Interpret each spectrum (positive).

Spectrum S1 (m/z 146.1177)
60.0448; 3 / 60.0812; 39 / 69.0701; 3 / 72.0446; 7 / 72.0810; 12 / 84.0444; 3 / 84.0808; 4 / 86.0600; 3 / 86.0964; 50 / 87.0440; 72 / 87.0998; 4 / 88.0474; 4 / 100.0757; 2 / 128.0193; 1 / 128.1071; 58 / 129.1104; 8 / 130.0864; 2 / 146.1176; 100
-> Level 3: related to the [M+H]+ ion of 2-(ethylamino)-2-methylpropanoic acid, CCNC(C)(C)C(=O)O, with +CH2 (+14.0157 Da). So [M+H]+ of C7H15NO2. Treat the relationship as a lead only. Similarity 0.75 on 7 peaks. tR 16 s.

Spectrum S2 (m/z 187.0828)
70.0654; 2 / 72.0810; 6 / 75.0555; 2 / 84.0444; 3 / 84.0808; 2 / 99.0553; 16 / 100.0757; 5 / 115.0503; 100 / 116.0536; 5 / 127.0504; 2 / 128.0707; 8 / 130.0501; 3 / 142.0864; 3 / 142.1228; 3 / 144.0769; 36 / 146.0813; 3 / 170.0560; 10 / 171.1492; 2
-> Ion C6H11N4O3+, likely [M+H]+ of C6H10N4O3; structure open. tR 18 s.

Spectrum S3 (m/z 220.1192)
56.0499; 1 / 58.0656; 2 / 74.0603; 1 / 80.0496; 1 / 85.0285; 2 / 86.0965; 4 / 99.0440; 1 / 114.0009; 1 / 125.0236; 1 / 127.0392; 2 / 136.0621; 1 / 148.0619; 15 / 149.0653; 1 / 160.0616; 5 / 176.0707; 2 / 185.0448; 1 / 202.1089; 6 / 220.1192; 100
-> Best ion formula, uncertain: C10H14N5O+. Class: Imidazopyrimidines. tR 19 s.

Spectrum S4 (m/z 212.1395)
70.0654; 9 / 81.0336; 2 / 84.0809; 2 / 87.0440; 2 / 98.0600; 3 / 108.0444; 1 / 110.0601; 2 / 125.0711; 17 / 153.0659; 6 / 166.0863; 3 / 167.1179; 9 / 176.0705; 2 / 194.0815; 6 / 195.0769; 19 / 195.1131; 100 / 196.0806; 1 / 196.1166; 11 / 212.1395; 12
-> The ion is C10H18N3O2+. tR 21 s.

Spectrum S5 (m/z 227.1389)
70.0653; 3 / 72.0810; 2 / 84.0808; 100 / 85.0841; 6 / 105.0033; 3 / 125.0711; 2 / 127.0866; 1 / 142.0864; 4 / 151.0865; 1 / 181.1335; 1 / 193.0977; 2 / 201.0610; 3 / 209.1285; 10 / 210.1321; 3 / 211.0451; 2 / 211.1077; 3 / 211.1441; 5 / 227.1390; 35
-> Ion C11H19N2O3+, likely [M+H]+ of C11H18N2O3; structure open. Class: Carboxylic acids and derivatives. tR 21 s.

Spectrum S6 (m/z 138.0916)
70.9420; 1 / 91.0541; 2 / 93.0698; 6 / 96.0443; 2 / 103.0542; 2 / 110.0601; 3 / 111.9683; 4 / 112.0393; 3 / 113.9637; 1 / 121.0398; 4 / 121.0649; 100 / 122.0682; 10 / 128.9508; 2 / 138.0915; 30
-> The ion is C8H12NO+. tR 21 s.

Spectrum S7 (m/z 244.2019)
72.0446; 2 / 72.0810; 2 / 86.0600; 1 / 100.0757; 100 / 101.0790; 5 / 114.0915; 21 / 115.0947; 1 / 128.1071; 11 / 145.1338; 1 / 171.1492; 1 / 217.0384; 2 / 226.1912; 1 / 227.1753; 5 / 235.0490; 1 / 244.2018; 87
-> Ion C12H26N3O2+, likely [M+H]+ of C12H25N3O2; structure open. tR 22 s.
Ranked candidates for C12H25N3O2 [M+H]+: CCC(=O)NCCCCNCCCNC(C)=O (in silico), p=11%; CCC(=O)NCCCNCCCCNC(C)=O (in silico), p=5%; something else, p=84%

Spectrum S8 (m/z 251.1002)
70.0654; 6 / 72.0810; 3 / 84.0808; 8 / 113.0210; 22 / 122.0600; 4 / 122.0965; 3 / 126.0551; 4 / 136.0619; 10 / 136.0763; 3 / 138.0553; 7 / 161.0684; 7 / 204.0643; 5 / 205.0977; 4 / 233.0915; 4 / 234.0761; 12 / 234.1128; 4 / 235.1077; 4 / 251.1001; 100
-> The ion is C10H16N2NaO4+. This ion alone may not settle the call. tR 24 s.

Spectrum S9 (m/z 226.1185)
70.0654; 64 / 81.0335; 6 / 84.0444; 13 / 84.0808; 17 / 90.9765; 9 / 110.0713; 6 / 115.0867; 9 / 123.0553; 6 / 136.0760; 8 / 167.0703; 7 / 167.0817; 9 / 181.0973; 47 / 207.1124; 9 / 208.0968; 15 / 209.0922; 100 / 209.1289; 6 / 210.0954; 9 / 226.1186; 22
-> The ion is C10H16N3O3+. tR 25 s.
Ranked candidates for C10H15N3O3 [M+H]+: NC(=O)CCC1NC(=O)C2CCCN2C1=O (in silico), p=10%; 5-oxo-N-(pyrrolidine-2-carbonyl)pyrrolidine-2-carboxamide, O=C1CCC(C(=O)NC(=O)C2CCCN2)N1, p=5%; something else, p=85%

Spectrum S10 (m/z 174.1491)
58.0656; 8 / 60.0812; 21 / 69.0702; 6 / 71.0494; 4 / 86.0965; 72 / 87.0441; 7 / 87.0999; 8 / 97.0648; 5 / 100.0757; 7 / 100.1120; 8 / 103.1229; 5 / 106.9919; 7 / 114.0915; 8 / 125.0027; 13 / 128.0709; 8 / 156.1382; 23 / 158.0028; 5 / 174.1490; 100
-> The ion is C9H20NO2+. tR 26 s.

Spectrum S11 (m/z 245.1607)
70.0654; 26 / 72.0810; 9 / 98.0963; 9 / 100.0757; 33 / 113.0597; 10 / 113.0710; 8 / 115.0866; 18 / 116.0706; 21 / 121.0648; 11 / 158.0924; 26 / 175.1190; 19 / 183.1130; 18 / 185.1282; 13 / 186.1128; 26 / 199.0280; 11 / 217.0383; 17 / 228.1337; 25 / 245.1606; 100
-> Ion C10H21N4O3+, likely [M+H]+ of C10H20N4O3; structure open. tR 27 s.
Ranked candidates for C10H20N4O3 [M+H]+: C4:0 N-Acyl Arginine, CCCC(=O)NC(CCCNC(=N)N)C(=O)O (in silico), p=14%; something else, p=86%

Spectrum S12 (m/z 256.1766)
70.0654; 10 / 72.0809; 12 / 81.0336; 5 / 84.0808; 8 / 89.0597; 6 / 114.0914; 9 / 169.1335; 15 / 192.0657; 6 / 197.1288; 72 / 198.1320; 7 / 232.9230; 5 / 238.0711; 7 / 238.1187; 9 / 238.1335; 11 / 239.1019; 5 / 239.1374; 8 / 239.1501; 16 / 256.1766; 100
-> Best ion formula, uncertain: C11H22N5O2+. tR 27 s.

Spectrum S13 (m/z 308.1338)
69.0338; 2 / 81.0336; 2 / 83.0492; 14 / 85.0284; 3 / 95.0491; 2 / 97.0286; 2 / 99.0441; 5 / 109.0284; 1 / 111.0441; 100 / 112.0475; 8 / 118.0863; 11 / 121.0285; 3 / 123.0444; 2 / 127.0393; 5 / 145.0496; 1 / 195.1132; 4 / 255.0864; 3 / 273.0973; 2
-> Ion C12H22NO8+, likely [M+NH4]+ of C12H18O8; structure open. tR 28 s.
Ranked candidates for C12H18O8 [M+NH4]+: OCc1ccc(COC2OC(CO)C(O)C(O)C2O)o1, p=8%; OCc1occc1COC1OC(CO)C(O)C(O)C1O, p=4%; something else, p=88%

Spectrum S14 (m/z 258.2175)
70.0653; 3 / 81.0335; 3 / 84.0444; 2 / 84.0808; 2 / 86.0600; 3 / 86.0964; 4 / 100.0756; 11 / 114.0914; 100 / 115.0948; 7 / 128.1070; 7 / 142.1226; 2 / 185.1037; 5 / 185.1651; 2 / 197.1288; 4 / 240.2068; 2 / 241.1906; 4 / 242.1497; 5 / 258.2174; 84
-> Ion C13H28N3O2+, likely [M+H]+ of C13H27N3O2; structure open. tR 30 s.
Ranked candidates for C13H27N3O2 [M+H]+: N-[4-[3-(propanoylamino)propylamino]butyl]propanamide, CCC(=O)NCCCCNCCCNC(=O)CC, p=26%; something else, p=74%

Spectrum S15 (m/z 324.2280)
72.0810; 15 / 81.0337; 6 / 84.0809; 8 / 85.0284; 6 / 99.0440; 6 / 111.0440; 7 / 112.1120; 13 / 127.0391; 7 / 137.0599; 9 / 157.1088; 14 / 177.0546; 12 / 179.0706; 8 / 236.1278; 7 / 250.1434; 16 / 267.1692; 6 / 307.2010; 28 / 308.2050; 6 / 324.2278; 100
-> C17H30N3O3+ fits the precursor and fragments; [M+H]+ of C17H29N3O3. Structure not assigned. tR 31 s.

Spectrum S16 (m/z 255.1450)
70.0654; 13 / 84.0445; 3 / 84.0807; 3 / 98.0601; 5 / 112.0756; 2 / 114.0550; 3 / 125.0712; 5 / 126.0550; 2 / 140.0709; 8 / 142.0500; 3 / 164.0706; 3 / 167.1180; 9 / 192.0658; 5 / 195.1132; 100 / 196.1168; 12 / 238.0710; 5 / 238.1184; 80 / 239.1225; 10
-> The ion is C11H19N4O3+. tR 33 s.

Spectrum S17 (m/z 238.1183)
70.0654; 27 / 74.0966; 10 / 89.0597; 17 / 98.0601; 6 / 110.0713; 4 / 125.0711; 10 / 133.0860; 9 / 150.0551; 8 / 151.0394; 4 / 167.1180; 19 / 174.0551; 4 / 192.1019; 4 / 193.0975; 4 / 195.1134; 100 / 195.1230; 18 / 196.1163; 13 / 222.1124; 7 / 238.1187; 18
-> The ion is C11H16N3O3+. tR 33 s.

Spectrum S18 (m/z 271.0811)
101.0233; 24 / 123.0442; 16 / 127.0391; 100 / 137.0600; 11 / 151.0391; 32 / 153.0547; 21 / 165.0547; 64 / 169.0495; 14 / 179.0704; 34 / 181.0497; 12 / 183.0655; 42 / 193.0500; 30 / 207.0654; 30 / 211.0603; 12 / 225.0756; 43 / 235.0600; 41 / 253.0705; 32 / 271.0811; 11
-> The ion is C12H15O7+. tR 35 s.

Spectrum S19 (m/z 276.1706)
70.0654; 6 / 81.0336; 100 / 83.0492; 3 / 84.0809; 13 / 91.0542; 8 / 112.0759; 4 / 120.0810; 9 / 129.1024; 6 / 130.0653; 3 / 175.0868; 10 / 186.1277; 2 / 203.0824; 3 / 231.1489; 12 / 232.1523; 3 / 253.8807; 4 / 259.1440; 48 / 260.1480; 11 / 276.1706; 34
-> The ion is C15H22N3O2+. tR 39 s.
Ranked candidates for C15H21N3O2 [M+H]+: 3-(4-aminobutyl)-6-benzylpiperazine-2,5-dione, NCCCCC1NC(=O)C(Cc2ccccc2)NC1=O, p=28%; something else, p=72%

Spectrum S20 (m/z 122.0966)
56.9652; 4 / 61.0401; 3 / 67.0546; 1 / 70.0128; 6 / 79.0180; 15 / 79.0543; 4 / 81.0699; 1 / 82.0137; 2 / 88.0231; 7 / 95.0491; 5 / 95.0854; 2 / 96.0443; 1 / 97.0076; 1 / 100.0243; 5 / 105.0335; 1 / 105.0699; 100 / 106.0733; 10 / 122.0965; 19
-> The ion is C8H12N+. tR 41 s.

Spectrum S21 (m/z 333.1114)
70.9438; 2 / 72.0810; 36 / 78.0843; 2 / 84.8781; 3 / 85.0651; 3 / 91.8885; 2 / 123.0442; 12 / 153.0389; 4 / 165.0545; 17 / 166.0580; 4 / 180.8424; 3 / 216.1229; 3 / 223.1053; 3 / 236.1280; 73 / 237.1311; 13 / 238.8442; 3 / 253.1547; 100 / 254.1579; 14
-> Ion C13H21N2O6S+, likely [M+H]+ of C13H20N2O6S; structure open. tR 42 s.
Ranked candidates for C13H20N2O6S [M+H]+: NCCCCNC(=O)CCc1ccc(O)c(OS(=O)(=O)O)c1 (in silico), p=8%; NCCCCNC(=O)CCc1ccc(OS(=O)(=O)O)c(O)c1 (in silico), p=8%; something else, p=84%

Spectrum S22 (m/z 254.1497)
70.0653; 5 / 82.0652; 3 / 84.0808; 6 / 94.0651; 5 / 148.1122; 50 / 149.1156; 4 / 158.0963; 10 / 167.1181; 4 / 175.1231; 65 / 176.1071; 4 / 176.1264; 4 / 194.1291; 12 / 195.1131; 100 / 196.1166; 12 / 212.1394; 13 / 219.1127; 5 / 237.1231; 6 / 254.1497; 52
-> Best ion formula, uncertain: C12H20N3O3+. tR 44 s.

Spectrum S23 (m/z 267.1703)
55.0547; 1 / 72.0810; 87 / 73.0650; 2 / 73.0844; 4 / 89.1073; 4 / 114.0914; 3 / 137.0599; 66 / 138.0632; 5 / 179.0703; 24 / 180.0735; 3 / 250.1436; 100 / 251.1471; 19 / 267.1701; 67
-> The ion is C14H23N2O3+. tR 51 s.

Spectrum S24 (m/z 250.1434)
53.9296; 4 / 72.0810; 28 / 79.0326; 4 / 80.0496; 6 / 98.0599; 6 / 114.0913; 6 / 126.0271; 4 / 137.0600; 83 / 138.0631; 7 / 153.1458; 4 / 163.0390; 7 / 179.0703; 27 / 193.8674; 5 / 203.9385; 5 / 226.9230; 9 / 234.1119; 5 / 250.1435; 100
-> The ion is C14H20NO3+. tR 53 s.

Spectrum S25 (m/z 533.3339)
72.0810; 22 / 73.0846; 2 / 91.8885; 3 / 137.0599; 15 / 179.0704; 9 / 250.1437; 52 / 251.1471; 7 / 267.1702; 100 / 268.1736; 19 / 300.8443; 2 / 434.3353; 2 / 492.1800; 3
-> The ion is C28H45N4O6+. tR 54 s.

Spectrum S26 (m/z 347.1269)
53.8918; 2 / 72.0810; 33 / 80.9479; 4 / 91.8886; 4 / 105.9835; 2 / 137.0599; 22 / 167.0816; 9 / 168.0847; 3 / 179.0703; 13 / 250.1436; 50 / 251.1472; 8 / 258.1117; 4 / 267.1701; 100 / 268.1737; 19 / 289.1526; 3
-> Ion C14H23N2O6S+, likely [M+H]+ of C14H22N2O6S; structure open. tR 57 s.
Ranked candidates for C14H22N2O6S [M+H]+: COc1cc(CCC(=O)NCCCCN)ccc1OS(=O)(=O)O (in silico), p=16%; something else, p=84%

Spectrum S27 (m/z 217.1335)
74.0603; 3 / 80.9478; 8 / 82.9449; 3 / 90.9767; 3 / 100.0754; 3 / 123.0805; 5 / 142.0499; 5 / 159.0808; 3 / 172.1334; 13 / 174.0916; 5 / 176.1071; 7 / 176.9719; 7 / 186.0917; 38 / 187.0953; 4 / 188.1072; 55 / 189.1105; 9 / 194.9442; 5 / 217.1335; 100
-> Ion C13H17N2O+, likely [M+H]+ of C13H16N2O; structure open. tR 58 s.
Ranked candidates for C13H16N2O [M+H]+: CC1c2c(O)ccc3[nH]cc(c23)CCN1C, p=33%; COc1ccc2[nH]cc3c2c1CN(C)CC3 (in silico), p=4%; something else, p=63%

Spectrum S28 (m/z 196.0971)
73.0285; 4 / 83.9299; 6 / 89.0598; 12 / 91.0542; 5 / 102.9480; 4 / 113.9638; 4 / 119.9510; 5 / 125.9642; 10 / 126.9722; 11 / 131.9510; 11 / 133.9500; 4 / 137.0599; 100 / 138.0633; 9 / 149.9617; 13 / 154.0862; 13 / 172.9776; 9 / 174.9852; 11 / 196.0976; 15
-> [M+H]+ of C10H13NO3: N-Acetyldopamine, CC(=O)NCCc1ccc(O)c(O)c1. Class: Phenols. tR 65 s.
Ranked candidates for C10H13NO3 [M+H]+: N-Acetyldopamine, CC(=O)NCCc1ccc(O)c(O)c1, p=97%; something else, p=3%

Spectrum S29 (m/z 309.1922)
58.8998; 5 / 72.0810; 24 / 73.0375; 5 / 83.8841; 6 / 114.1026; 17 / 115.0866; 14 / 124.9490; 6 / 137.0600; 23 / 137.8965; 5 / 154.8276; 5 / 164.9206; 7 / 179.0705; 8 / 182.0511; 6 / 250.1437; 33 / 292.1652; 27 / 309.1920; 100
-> Ion C15H25N4O3+, likely [M+H]+ of C15H24N4O3; structure open. tR 95 s.
Ranked candidates for C15H24N4O3 [M+H]+: COc1cc(CCC(=O)NCCCCNC(=N)N)ccc1O (in silico), p=13%; COc1ccc(CCC(=O)NCCCCNC(=N)N)cc1O (in silico), p=7%; something else, p=80%

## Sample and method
Sample origin: Homo sapiens
Instrument: Q Exactive
Material: stool
Clinical group: schizophrenia
Method: positive mode, Q Exactive
Dataset: Schizophrenia and aging study
